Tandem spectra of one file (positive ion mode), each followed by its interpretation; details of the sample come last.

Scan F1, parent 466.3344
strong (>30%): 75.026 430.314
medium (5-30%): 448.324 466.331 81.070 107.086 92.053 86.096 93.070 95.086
Ion C27H48NO3S+, likely [M+H]+ of C27H47NO3S; structure open. (p = 0.84). Retention 3.0 min.
Structure candidates for C27H47NO3S [M+H]+, most likely first: CSCCNC(=O)CCC(C)C1CCC2C3CCC4CC(O)CCC4(C)C3CC(O)C12C, p=16%; CSCCNC(=O)CCC(C)C1CCC2C3C(O)CC4CC(O)CCC4(C)C3CCC12C, p=11%; CSCCNC(=O)CCC(C)C1CCC2C3CC(O)C4CC(O)CCC4(C)C3CCC12C (in silico), p=3%; not listed, p=70%

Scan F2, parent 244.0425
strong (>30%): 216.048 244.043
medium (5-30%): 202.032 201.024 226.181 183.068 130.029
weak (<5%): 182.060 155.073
The ion is C13H10NO2S+. (p = 0.99). Retention 2.8 min.

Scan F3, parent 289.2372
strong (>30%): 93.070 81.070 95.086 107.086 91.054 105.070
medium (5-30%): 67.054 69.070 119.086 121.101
Ion C16H33O4+, likely [M+H]+ of C16H32O4; structure open. (p = 0.96). Retention 2.8 min.

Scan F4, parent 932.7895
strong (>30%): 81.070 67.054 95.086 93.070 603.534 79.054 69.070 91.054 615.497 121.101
Best ion formula, uncertain: C57H106NO8+. Retention 4.9 min.

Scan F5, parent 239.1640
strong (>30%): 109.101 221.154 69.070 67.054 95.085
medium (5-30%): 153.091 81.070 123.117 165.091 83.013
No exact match. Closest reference: 3-hydroxy-4-decenoic acid, CCCCCC=CC(O)CC(=O)O ([M+H-H2O]+ 169.1223), shifted by +70.0419 (+C4H6O). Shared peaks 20, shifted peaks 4. Ion formula C14H23O3+. The link is tentative. Retention 3.0 min.

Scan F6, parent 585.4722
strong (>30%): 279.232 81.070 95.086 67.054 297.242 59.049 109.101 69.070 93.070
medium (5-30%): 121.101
Best formula C34H64O7 as [M+H]+; not identified further. Retention 3.1 min.

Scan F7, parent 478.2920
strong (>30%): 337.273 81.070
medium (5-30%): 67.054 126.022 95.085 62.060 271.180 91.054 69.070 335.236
[M+H]+ of LPE 18:2, C23H44NO7P (rule-based lipid annotation). Retention 3.0 min.

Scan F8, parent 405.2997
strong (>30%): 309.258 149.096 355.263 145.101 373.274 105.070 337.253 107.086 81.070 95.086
[M+H]+, C25H40O4, COC(=O)CCC(C)C1CCC2C3CCC4CC(O)CCC4(C)C3CC(=O)C12C, methyl (3alpha)-3-hydroxy-12-oxocholan-24-oate [level 2]. Retention 3.0 min.

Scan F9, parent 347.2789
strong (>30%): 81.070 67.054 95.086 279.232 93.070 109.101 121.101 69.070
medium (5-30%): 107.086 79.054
Ion C19H39O5+, likely [M+H]+ of C19H38O5; structure open. (p = 0.98). Retention 2.9 min.
Structure candidates for C19H38O5 [M+H]+, most likely first: methyl (9S,12S,13S)-9,12,13-trihydroxyoctadecanoate, CCCCCC(O)C(O)CCC(O)CCCCCCCC(=O)OC, p=30%; methyl 9,10,13-trihydroxyoctadecanoate, CCCCCC(O)CCC(O)C(O)CCCCCCCC(=O)OC, p=5%; methyl 9,10,12-trihydroxyoctadecanoate, CCCCCCC(O)CC(O)C(O)CCCCCCCC(=O)OC, p=3%; CCCCCC(O)C(O)CC(O)CCCCCCCCC(=O)OC (in silico), p=3%; not listed, p=59%

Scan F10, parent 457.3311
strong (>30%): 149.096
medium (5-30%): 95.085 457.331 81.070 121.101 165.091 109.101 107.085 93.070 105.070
The ion is C29H45O4+. (p = 1.00). Retention 3.0 min.

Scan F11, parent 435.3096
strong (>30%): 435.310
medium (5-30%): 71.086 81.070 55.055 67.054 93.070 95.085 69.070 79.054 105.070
Best ion formula, uncertain: C26H43O5+. (p = 0.82). Retention 3.0 min.

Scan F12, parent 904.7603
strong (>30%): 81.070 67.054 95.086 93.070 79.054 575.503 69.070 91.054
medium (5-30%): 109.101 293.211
Best ion formula, uncertain: C55H102NO8+. Retention 4.0 min.

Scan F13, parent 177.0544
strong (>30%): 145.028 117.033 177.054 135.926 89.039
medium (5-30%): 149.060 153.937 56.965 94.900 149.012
Ion C10H9O3+, likely [M+H]+ of C10H8O3; structure open. (p = 0.90). Retention 6.0 min.

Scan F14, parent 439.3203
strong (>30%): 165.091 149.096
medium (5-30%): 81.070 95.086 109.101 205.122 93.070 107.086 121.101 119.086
The ion is C29H43O3+. Likely class: Prenol lipids. (p = 1.00). Retention 3.1 min.

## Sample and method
Sample origin: Mus musculus
Acquired on: Q Exactive
Treatment: Trypanosoma cruzi infection
Method: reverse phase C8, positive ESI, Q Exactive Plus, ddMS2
Time: 89 days post infection
Material: colon contents
Title: Mice GIMap Large-Intestine Positive
